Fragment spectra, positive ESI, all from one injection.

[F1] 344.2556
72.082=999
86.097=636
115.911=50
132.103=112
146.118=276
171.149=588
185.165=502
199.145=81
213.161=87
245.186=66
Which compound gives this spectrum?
C17H34N3O4+; most likely C17H33N3O4 as [M+H]+. No structure assigned. Likely class: Polypeptides. RT = 21.1 min.
Fragment ions: 213.161 C11H21N2O2+; 199.145 C10H19N2O2+; 185.165 C10H21N2O+; 146.118 C7H16NO2+; 132.103 C6H14NO2+; 86.097 C5H12N+; 72.082 C4H10N+
Structure candidates for C17H33N3O4 [M+H]+, most likely first: CCC(C)C(NC(=O)C(NC(=O)C(N)C(C)C)C(C)C)C(=O)OC (in silico) (0.10); other (0.90)

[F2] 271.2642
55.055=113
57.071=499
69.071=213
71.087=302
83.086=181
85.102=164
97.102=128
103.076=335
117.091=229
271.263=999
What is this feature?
C17H35O2+; most likely C17H34O2 as [M+H]+. No structure assigned. Likely class: Fatty Acyls. RT = 21.1 min.
Fragment ions: 271.263 precursor; 117.091 C6H13O2+; 103.076 C5H11O2+; 97.102 C7H13+; 85.102 C6H13+; 83.086 C6H11+; 71.087 C5H11+; 69.071 C5H9+; 57.071 C4H9+; 55.055 C4H7+
Structure candidates for C17H34O2 [M+H]+, most likely first: Methyl hexadecanoate, CCCCCCCCCCCCCCCC(=O)OC (0.38); other (0.62)

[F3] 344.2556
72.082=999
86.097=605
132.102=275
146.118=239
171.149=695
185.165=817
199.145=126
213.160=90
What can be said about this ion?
C17H34N3O4+; most likely C17H33N3O4 as [M+H]+. No structure assigned. RT = 21.1 min.
Fragment ions: 199.145 C10H19N2O2+; 185.165 C10H21N2O+; 171.149 C9H19N2O+; 146.118 C7H16NO2+; 132.102 C6H14NO2+; 86.097 C5H12N+; 72.082 C4H10N+
Structure candidates for C17H33N3O4 [M+H]+, most likely first: CCC(C)C(NC(=O)C(NC(=O)C(N)C(C)C)C(C)C)C(=O)OC (in silico) (0.10); other (0.90)

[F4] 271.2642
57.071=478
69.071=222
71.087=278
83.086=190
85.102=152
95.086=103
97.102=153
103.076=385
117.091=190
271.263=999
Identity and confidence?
C17H35O2+; most likely C17H34O2 as [M+H]+. No structure assigned. Likely class: Fatty Acyls. RT = 21.2 min.
Fragment ions: 271.263 precursor; 117.091 C6H13O2+; 103.076 C5H11O2+; 97.102 C7H13+; 95.086 C7H11+; 85.102 C6H13+; 83.086 C6H11+; 71.087 C5H11+; 69.071 C5H9+; 57.071 C4H9+
Structure candidates for C17H34O2 [M+H]+, most likely first: Methyl hexadecanoate, CCCCCCCCCCCCCCCC(=O)OC (0.38); other (0.62)

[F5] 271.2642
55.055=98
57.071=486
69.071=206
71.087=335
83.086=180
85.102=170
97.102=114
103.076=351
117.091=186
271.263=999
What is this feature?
C17H35O2+; most likely C17H34O2 as [M+H]+. No structure assigned. Likely class: Fatty Acyls. RT = 21.2 min.
Fragment ions: 271.263 precursor; 117.091 C6H13O2+; 103.076 C5H11O2+; 97.102 C7H13+; 85.102 C6H13+; 83.086 C6H11+; 71.087 C5H11+; 69.071 C5H9+; 57.071 C4H9+; 55.055 C4H7+
Structure candidates for C17H34O2 [M+H]+, most likely first: Methyl hexadecanoate, CCCCCCCCCCCCCCCC(=O)OC (0.38); other (0.62)

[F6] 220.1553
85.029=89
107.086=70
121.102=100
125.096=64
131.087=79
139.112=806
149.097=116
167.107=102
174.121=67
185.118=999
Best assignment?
C10H18O4, seen as [M+NH4]+. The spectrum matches Sebacic acid, O=C(O)CCCCCCCCC(=O)O (MSI level 2). RT = 21.2 min.
Fragment ions: 185.118 C10H17O3+ loss of H2O + NH3; 167.107 C10H15O2+ loss of 2 H2O + NH3; 149.097 C10H13O+ loss of H9NO3; 139.112 C9H15O+ loss of CH7NO3; 131.087 C10H11+ loss of H11NO4; 121.102 C9H13+ loss of CH9NO4; 107.086 C8H11+

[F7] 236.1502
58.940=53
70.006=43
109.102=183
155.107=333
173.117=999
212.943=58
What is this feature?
C10H22NO5+; most likely C10H18O5 as [M+NH4]+. No structure assigned. RT = 21.2 min.
Fragment ions: 173.117 C9H17O3+ loss of CH5NO2; 155.107 C9H15O2+ loss of CH7NO3; 109.102 C8H13+
Structure candidates for C10H18O5 [M+NH4]+, most likely first: 2-Hydroxydecanedioic acid, O=C(O)CCCCCCCC(O)C(=O)O (0.12); other (0.88)

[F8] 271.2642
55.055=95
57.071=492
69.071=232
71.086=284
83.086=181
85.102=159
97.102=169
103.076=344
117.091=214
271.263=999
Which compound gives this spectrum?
C17H35O2+; most likely C17H34O2 as [M+H]+. No structure assigned. Likely class: Fatty Acyls. RT = 21.3 min.
Fragment ions: 271.263 precursor; 117.091 C6H13O2+; 103.076 C5H11O2+; 97.102 C7H13+; 85.102 C6H13+; 83.086 C6H11+; 71.086 C5H11+; 69.071 C5H9+; 57.071 C4H9+; 55.055 C4H7+
Structure candidates for C17H34O2 [M+H]+, most likely first: Methyl hexadecanoate, CCCCCCCCCCCCCCCC(=O)OC (0.38); other (0.62)

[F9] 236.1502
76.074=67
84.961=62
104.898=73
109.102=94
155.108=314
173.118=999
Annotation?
C10H22NO5+; most likely C10H18O5 as [M+NH4]+. No structure assigned. RT = 21.3 min.
Fragment ions: 173.118 C9H17O3+ loss of CH5NO2; 155.108 C9H15O2+ loss of CH7NO3; 109.102 C8H13+
Structure candidates for C10H18O5 [M+NH4]+, most likely first: 2-Hydroxydecanedioic acid, O=C(O)CCCCCCCC(O)C(=O)O (0.12); other (0.88)

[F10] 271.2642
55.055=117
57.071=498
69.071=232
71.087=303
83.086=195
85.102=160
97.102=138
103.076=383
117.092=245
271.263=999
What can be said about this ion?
C17H35O2+; most likely C17H34O2 as [M+H]+. No structure assigned. Likely class: Fatty Acyls. RT = 21.3 min.
Fragment ions: 271.263 precursor; 117.092 C6H13O2+; 103.076 C5H11O2+; 97.102 C7H13+; 85.102 C6H13+; 83.086 C6H11+; 71.087 C5H11+; 69.071 C5H9+; 57.071 C4H9+; 55.055 C4H7+
Structure candidates for C17H34O2 [M+H]+, most likely first: Methyl hexadecanoate, CCCCCCCCCCCCCCCC(=O)OC (0.38); other (0.62)

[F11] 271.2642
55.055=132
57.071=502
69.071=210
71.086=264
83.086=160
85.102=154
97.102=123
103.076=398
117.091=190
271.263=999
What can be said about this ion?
C17H35O2+; most likely C17H34O2 as [M+H]+. No structure assigned. Likely class: Fatty Acyls. RT = 21.3 min.
Fragment ions: 271.263 precursor; 117.091 C6H13O2+; 103.076 C5H11O2+; 97.102 C7H13+; 85.102 C6H13+; 83.086 C6H11+; 71.086 C5H11+; 69.071 C5H9+; 57.071 C4H9+; 55.055 C4H7+
Structure candidates for C17H34O2 [M+H]+, most likely first: Methyl hexadecanoate, CCCCCCCCCCCCCCCC(=O)OC (0.38); other (0.62)

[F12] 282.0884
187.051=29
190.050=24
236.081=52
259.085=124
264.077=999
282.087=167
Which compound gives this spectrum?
Ion C12H16ClF3NO+; neutral C12H15ClF3NO, RDBE 4; structure open. RT = 21.3 min.
Fragment ions: 282.087 precursor; 264.077 C12H14ClF3N+ loss of H2O

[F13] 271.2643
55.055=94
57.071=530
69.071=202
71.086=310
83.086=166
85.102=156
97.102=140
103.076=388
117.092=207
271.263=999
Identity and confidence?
C17H35O2+; most likely C17H34O2 as [M+H]+. No structure assigned. Likely class: Fatty Acyls. RT = 21.3 min.
Fragment ions: 271.263 precursor; 117.092 C6H13O2+; 103.076 C5H11O2+; 97.102 C7H13+; 85.102 C6H13+; 83.086 C6H11+; 71.086 C5H11+; 69.071 C5H9+; 57.071 C4H9+; 55.055 C4H7+
Structure candidates for C17H34O2 [M+H]+, most likely first: Methyl hexadecanoate, CCCCCCCCCCCCCCCC(=O)OC (0.38); other (0.62)

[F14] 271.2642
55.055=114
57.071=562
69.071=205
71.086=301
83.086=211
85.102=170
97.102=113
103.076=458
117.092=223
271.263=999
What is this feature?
C17H35O2+; most likely C17H34O2 as [M+H]+. No structure assigned. Likely class: Fatty Acyls. RT = 21.4 min.
Fragment ions: 271.263 precursor; 117.092 C6H13O2+; 103.076 C5H11O2+; 97.102 C7H13+; 85.102 C6H13+; 83.086 C6H11+; 71.086 C5H11+; 69.071 C5H9+; 57.071 C4H9+; 55.055 C4H7+
Structure candidates for C17H34O2 [M+H]+, most likely first: Methyl hexadecanoate, CCCCCCCCCCCCCCCC(=O)OC (0.38); other (0.62)

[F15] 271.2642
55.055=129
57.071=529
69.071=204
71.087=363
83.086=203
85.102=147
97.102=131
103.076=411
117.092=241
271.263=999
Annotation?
C17H35O2+; most likely C17H34O2 as [M+H]+. No structure assigned. Likely class: Fatty Acyls. RT = 21.4 min.
Fragment ions: 271.263 precursor; 117.092 C6H13O2+; 103.076 C5H11O2+; 97.102 C7H13+; 85.102 C6H13+; 83.086 C6H11+; 71.087 C5H11+; 69.071 C5H9+; 57.071 C4H9+; 55.055 C4H7+
Structure candidates for C17H34O2 [M+H]+, most likely first: Methyl hexadecanoate, CCCCCCCCCCCCCCCC(=O)OC (0.38); other (0.62)

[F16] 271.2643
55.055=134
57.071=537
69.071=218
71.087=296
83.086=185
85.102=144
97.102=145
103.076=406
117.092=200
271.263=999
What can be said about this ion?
C17H35O2+; most likely C17H34O2 as [M+H]+. No structure assigned. Likely class: Fatty Acyls. RT = 21.4 min.
Fragment ions: 271.263 precursor; 117.092 C6H13O2+; 103.076 C5H11O2+; 97.102 C7H13+; 85.102 C6H13+; 83.086 C6H11+; 71.087 C5H11+; 69.071 C5H9+; 57.071 C4H9+; 55.055 C4H7+
Structure candidates for C17H34O2 [M+H]+, most likely first: Methyl hexadecanoate, CCCCCCCCCCCCCCCC(=O)OC (0.38); other (0.62)

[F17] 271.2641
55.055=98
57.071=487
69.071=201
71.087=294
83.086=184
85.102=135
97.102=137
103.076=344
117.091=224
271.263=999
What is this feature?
C17H35O2+; most likely C17H34O2 as [M+H]+. No structure assigned. RT = 21.5 min.
Fragment ions: 271.263 precursor; 117.091 C6H13O2+; 103.076 C5H11O2+; 97.102 C7H13+; 85.102 C6H13+; 83.086 C6H11+; 71.087 C5H11+; 69.071 C5H9+; 57.071 C4H9+; 55.055 C4H7+
Structure candidates for C17H34O2 [M+H]+, most likely first: Methyl hexadecanoate, CCCCCCCCCCCCCCCC(=O)OC (0.38); other (0.62)

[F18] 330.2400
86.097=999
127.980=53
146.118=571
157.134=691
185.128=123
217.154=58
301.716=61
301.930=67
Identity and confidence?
C16H32N3O4+; most likely C16H31N3O4 as [M+H]+. No structure assigned. Likely class: Polypeptides. RT = 21.5 min.
Fragment ions: 157.134 C8H17N2O+; 146.118 C7H16NO2+; 86.097 C5H12N+

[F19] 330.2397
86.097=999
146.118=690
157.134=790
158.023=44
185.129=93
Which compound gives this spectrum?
C16H32N3O4+; most likely C16H31N3O4 as [M+H]+. No structure assigned. RT = 21.5 min.
Fragment ions: 185.129 C9H17N2O2+; 157.134 C8H17N2O+; 146.118 C7H16NO2+; 86.097 C5H12N+

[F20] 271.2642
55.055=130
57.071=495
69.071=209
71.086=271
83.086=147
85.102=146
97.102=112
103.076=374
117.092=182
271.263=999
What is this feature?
C17H35O2+; most likely C17H34O2 as [M+H]+. No structure assigned. RT = 21.6 min.
Fragment ions: 271.263 precursor; 117.092 C6H13O2+; 103.076 C5H11O2+; 97.102 C7H13+; 85.102 C6H13+; 83.086 C6H11+; 71.086 C5H11+; 69.071 C5H9+; 57.071 C4H9+; 55.055 C4H7+
Structure candidates for C17H34O2 [M+H]+, most likely first: Methyl hexadecanoate, CCCCCCCCCCCCCCCC(=O)OC (0.38); other (0.62)

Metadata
Organism or sample type: Streptomyces coelicolor
Instrument: Diones UltiMate 3000
Preparation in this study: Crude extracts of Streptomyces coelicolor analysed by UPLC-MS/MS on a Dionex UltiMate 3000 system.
Title: Streptomyces data August 2019
Tags: Streptomyces
